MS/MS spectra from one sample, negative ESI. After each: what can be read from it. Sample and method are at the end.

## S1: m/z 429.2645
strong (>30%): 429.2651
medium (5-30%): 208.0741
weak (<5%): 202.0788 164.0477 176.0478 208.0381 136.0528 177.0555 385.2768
Ion formula probably C26H37O5-. Class: Prenol lipids.
Peak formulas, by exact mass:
- m/z 429.2651 precursor
- m/z 208.0741 C11H12O4-•
- m/z 208.0381 C10H8O5-•
- m/z 177.0555 C10H9O3-
- m/z 176.0478 C10H8O3-•
- m/z 164.0477 C9H8O3-•
- m/z 136.0528 C8H8O2-•

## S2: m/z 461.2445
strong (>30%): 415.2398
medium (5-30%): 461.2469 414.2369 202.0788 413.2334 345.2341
Composition C28H33N2O4-; not identified further.
Peak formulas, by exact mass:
- m/z 461.2469 precursor
- m/z 415.2398 C27H31N2O2- (CH2O2 lost)
- m/z 345.2341 C24H29N2- (C4H4O4 lost)

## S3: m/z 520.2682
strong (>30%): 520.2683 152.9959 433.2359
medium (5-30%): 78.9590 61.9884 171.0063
C24H43NO9P-; most likely C24H44NO9P as [M-H]-. No structure assigned.
Peak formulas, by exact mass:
- m/z 520.2683 precursor
- m/z 433.2359 C21H38O7P- (C3H5NO2 lost)
- m/z 171.0063 C3H8O6P-
- m/z 152.9959 C3H6O5P-
- m/z 78.9590 O3P-
